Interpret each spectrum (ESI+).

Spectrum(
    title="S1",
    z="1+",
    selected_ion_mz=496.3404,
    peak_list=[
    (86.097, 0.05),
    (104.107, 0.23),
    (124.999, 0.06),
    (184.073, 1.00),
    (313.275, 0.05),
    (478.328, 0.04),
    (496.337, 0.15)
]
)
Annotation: [M+H]+ of LPC 16:0, C24H50NO7P (rule-based lipid annotation). Elutes at 6.5 min.
Peaks:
  86.097 C5H12N+
  104.107 C5H14NO+
  124.999 C2H6O4P+
  184.073 C5H15NO4P+
  313.275 C19H37O3+ (loss of C5H14NO4P)
  478.328 C24H49NO6P+ (loss of H2O)
  496.337 C24H51NO7P+ precursor

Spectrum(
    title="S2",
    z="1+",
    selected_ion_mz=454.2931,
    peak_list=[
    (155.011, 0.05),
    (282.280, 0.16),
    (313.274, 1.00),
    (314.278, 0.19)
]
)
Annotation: Level 3: LPE 16:0 | C21H44NO7P | [M+H]+. Elutes at 6.5 min.
Peaks:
  155.011 C3H8O5P+
  313.274 C19H37O3+ (loss of C2H8NO4P)

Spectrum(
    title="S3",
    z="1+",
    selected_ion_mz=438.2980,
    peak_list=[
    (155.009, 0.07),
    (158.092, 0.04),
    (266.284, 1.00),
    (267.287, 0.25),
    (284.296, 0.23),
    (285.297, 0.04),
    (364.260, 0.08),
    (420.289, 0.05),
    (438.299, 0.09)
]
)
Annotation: Ion C21H45NO6P+, likely [M+H]+ of C21H44NO6P; structure open. Estimated probability 0.98. Elutes at 6.7 min.
Peaks:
  266.284 C18H36N+ (loss of C3H9O6P)
  364.260 C18H39NO4P+ (loss of C3H6O2)
  438.299 C21H45NO6P+ precursor

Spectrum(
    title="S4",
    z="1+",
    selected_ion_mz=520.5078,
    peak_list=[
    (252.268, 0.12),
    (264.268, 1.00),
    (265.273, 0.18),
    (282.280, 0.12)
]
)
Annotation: Head-group and chain ions give ceramide: Cer 18:1;O2/16:0, C34H67NO3, [M+H-H2O]+. Elutes at 10.8 min.
Peaks:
  252.268 C17H34N+
  264.268 C18H34N+
  282.280 C18H36NO+

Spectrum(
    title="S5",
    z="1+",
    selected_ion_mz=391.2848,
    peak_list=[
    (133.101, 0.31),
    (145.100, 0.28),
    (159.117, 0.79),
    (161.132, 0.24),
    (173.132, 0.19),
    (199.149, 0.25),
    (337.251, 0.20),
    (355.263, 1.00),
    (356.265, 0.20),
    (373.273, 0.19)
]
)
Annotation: Ion C24H39O4+, likely [M+H]+ of C24H38O4; structure open. Class: Steroids and steroid derivatives. Estimated probability 0.79. Elutes at 5.5 min.
Possible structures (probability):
  CC(CCC(=O)O)C1CCC2C3CC(=O)C4CC(O)CCC4(C)C3CCC12C as [M+H]+ 16%
  3beta,7beta-Dihydroxychol-5-en-24-oic Acid, CC(CCC(=O)O)C1CCC2C3C(O)C=C4CC(O)CCC4(C)C3CCC12C as [M+H]+ 6%
  Muricholic acid, CC(CCC(=O)O)C1CCC2C3C(O)C(O)C4CC(O)CCC4(C)C3CCC12C as [M+H-H2O]+ 4%
  12alpha-hydroxy-3-oxo-5beta-cholan-24-oate, CC(CCC(=O)O)C1CCC2C3CCC4CC(=O)CCC4(C)C3CC(O)C12C as [M+H]+ 4%
  not listed 70%
Peaks:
  133.101 C10H13+
  145.100 C11H13+
  159.117 C12H15+
  161.132 C12H17+
  173.132 C13H17+
  199.149 C15H19+ (loss of C9H20O4)
  355.263 C24H35O2+ (loss of 2 H2O)
  373.273 C24H37O3+ (loss of H2O)

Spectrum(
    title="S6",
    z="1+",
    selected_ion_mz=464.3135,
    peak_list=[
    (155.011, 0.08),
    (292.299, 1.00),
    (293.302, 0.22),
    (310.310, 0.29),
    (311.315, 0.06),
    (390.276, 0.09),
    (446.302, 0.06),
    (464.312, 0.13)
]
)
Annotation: Ion C23H47NO6P+, likely [M+H]+ of C23H46NO6P; structure open. Class: Glycerophospholipids. Estimated probability 0.99. Elutes at 6.8 min.
Possible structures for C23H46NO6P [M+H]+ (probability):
  CCCCCC=CCC=CCCCCCCCCNCCOP(=O)(O)OCC(O)CO (in silico) 14%
  not listed 86%
Peaks:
  155.011 C3H8O5P+
  292.299 C20H38N+ (loss of C3H9O6P)
  310.310 C20H40NO+ (loss of C3H7O5P)
  390.276 C20H41NO4P+ (loss of C3H6O2)
  446.302 C23H45NO5P+ (loss of H2O)
  464.312 C23H47NO6P+ precursor

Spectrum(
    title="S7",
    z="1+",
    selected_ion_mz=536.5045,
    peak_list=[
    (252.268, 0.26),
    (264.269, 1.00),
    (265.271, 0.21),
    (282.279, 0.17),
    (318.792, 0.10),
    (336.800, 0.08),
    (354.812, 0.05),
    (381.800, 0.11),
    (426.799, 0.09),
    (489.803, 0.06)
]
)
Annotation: Head-group and chain ions give ceramide: Cer 18:1;O2/16:1, C34H65NO3, [M+H]+. Double-bond positions are not determined. Elutes at 10.5 min.
Peaks:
  252.268 C17H34N+
  264.269 C18H34N+
  282.279 C18H36NO+

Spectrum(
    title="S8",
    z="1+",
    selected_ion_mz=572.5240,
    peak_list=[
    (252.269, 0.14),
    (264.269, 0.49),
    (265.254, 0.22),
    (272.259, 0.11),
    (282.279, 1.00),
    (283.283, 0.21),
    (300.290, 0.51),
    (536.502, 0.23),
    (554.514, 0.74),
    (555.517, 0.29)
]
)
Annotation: Ion C34H70NO5+, likely [M+H]+ of C34H69NO5; structure open. Estimated probability 0.99. Elutes at 10.1 min.
Peaks:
  252.269 C17H34N+
  264.269 C18H34N+
  272.259 C16H34NO2+
  282.279 C18H36NO+
  300.290 C18H38NO2+
  536.502 C34H66NO3+ (loss of 2 H2O)
  554.514 C34H68NO4+ (loss of H2O)

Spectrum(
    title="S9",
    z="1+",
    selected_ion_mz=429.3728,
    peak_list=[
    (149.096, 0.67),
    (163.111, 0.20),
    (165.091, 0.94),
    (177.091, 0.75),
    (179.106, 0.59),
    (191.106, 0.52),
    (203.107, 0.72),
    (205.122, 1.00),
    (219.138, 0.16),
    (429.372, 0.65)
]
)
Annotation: Ion formula C29H49O2+; adduct and structure open. Class: Prenol lipids. Estimated probability 0.99. Elutes at 10.5 min.
Peaks:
  149.096 C10H13O+
  163.111 C11H15O+
  165.091 C10H13O2+
  177.091 C11H13O2+
  179.106 C11H15O2+
  191.106 C12H15O2+
  203.107 C13H15O2+
  205.122 C13H17O2+
  219.138 C14H19O2+
  429.372 C29H49O2+ precursor

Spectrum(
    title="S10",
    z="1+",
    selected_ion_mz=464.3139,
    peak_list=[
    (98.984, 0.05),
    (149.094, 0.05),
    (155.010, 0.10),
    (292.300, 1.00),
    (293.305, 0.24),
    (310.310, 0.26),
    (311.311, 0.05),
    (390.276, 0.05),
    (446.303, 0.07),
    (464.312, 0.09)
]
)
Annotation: Ion C23H47NO6P+, likely [M+H]+ of C23H46NO6P; structure open. Estimated probability 0.99. Elutes at 6.8 min.
Possible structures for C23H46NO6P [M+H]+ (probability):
  CCCCCC=CCC=CCCCCCCCCNCCOP(=O)(O)OCC(O)CO (in silico) 14%
  not listed 86%
Peaks:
  98.984 H4O4P+
  155.010 C3H8O5P+
  292.300 C20H38N+ (loss of C3H9O6P)
  310.310 C20H40NO+ (loss of C3H7O5P)
  390.276 C20H41NO4P+ (loss of C3H6O2)
  446.303 C23H45NO5P+ (loss of H2O)
  464.312 C23H47NO6P+ precursor

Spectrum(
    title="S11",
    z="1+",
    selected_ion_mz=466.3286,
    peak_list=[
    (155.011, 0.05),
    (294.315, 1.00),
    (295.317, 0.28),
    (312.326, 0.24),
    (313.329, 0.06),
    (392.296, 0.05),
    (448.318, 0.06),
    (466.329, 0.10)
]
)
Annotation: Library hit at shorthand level: LPE O-18:1 | C23H48NO6P | [M+H]+. Double-bond position and branching are not determined. Elutes at 7.3 min.
Peaks:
  155.011 C3H8O5P+
  294.315 C20H40N+ (loss of C3H9O6P)
  312.326 C20H42NO+ (loss of C3H7O5P)
  448.318 C23H47NO5P+ (loss of H2O)
  466.329 C23H49NO6P+ precursor

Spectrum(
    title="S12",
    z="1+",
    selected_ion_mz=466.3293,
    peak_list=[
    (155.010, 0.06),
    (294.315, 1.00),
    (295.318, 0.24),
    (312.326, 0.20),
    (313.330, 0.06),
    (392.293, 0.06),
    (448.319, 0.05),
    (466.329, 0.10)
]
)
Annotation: Ion C23H49NO6P+, likely [M+H]+ of C23H48NO6P; structure open. Class: Glycerophospholipids. Estimated probability 0.98. Elutes at 7.3 min.
Possible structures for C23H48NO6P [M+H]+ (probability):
  CCCCCCCCC=CCCCCCCCCNCCOP(=O)(O)OCC(O)CO (in silico) 9%
  not listed 91%
Peaks:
  155.010 C3H8O5P+
  294.315 C20H40N+ (loss of C3H9O6P)
  312.326 C20H42NO+ (loss of C3H7O5P)
  392.293 C20H43NO4P+ (loss of C3H6O2)
  448.319 C23H47NO5P+ (loss of H2O)
  466.329 C23H49NO6P+ precursor

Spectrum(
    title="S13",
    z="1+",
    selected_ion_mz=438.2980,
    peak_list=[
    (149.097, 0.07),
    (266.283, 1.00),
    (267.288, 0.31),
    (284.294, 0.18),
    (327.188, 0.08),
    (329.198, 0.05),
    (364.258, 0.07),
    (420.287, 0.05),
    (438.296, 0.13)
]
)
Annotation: Ion C21H45NO6P+, likely [M+H]+ of C21H44NO6P; structure open. Estimated probability 0.96. Elutes at 6.5 min.
Peaks:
  149.097 C10H13O+
  266.283 C18H36N+ (loss of C3H9O6P)
  284.294 C18H38NO+ (loss of C3H7O5P)
  420.287 C21H43NO5P+ (loss of H2O)
  438.296 C21H45NO6P+ precursor

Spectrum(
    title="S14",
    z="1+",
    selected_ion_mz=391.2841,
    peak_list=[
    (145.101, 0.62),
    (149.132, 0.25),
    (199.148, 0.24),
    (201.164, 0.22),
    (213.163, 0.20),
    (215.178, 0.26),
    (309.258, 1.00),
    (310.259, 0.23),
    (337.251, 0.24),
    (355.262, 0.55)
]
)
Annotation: Level 2: 12-Ketolithocholic acid | C24H38O4 | [M+H]+ | CC(CCC(=O)O)C1CCC2C3CCC4CC(O)CCC4(C)C3CC(=O)C12C. Elutes at 5.7 min.
Peaks:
  145.101 C11H13+
  149.132 C11H17+
  199.148 C15H19+ (loss of C9H20O4)
  201.164 C15H21+ (loss of C9H18O4)
  213.163 C16H21+ (loss of C8H18O4)
  215.178 C16H23+ (loss of C8H16O4)
  309.258 C23H33+ (loss of CH6O4)
  337.251 C24H33O+ (loss of 3 H2O)
  355.262 C24H35O2+ (loss of 2 H2O)

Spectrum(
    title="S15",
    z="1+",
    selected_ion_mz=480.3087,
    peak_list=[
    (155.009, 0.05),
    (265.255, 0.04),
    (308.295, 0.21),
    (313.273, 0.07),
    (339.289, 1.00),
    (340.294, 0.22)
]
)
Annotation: Level 3: LPE 18:1 | C23H46NO7P | [M+H]+. Elutes at 6.6 min.
Peaks:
  308.295 C20H38NO+ (loss of C3H9O6P)
  313.273 C19H37O3+ (loss of C4H10NO4P)
  339.289 C21H39O3+ (loss of C2H8NO4P)

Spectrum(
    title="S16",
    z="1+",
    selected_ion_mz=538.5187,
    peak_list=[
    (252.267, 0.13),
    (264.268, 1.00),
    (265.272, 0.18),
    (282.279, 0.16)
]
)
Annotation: Cer 18:1;O2/16:0, C34H67NO3, [M+H]+; ceramide by its class-specific fragments. Elutes at 10.8 min.
Peaks:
  264.268 C18H34N+
  282.279 C18H36NO+

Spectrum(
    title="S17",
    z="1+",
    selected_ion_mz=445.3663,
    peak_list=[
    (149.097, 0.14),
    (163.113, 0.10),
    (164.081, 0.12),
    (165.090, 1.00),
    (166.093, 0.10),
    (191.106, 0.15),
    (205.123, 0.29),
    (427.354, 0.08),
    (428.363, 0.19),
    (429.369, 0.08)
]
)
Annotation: Ion formula C29H49O3+; adduct and structure open. Class: Prenol lipids. Estimated probability 1.00. Elutes at 8.9 min.
Possible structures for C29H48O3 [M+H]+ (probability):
  Cc1c(C)c2c(c(C)c1O)CC(=O)C(C)(CCCC(C)CCCC(C)CCCC(C)C)O2 7%
  Cc1c(C)c2c(c(C)c1O)CCC(C)(CCCC(C)CCCC(C)CCCC(C)C=O)O2 (in silico) 5%
  not listed 88%
Peaks:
  149.097 C10H13O+
  165.090 C10H13O2+
  191.106 C12H15O2+
  205.123 C13H17O2+
  428.363 C29H48O2+•

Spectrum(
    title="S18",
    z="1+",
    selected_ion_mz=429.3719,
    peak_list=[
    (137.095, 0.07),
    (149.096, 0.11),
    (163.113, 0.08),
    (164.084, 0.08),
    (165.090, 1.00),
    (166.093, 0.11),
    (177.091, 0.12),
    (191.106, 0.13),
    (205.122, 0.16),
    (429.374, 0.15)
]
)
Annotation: Ion formula C29H49O2+; adduct and structure open. Class: Prenol lipids. Estimated probability 0.98. Elutes at 10.6 min.
Possible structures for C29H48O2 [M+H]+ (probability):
  Cc1c(C)c2c(c(C)c1O)CCC(C)(C=CCC(C)CCCC(C)CCCC(C)C)O2 26%
  not listed 74%
Peaks:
  137.095 C9H13O+
  149.096 C10H13O+
  165.090 C10H13O2+
  177.091 C11H13O2+
  191.106 C12H15O2+
  205.122 C13H17O2+
  429.374 C29H49O2+ precursor

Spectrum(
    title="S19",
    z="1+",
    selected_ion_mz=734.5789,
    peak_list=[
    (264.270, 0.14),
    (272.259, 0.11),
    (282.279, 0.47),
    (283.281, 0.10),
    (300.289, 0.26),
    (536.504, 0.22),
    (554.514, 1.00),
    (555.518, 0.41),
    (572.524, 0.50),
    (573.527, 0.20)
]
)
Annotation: Ion C40H80NO10+, likely [M+H]+ of C40H79NO10; structure open. Estimated probability 0.98. Elutes at 9.4 min.
Peaks:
  272.259 C16H34NO2+
  282.279 C18H36NO+
  300.289 C18H38NO2+
  536.504 C34H66NO3+ (loss of C6H14O7)
  554.514 C34H68NO4+ (loss of C6H12O6)
  572.524 C34H70NO5+ (loss of C6H10O5)

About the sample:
Source: Mus musculus
Mass spectrometer: impact
Run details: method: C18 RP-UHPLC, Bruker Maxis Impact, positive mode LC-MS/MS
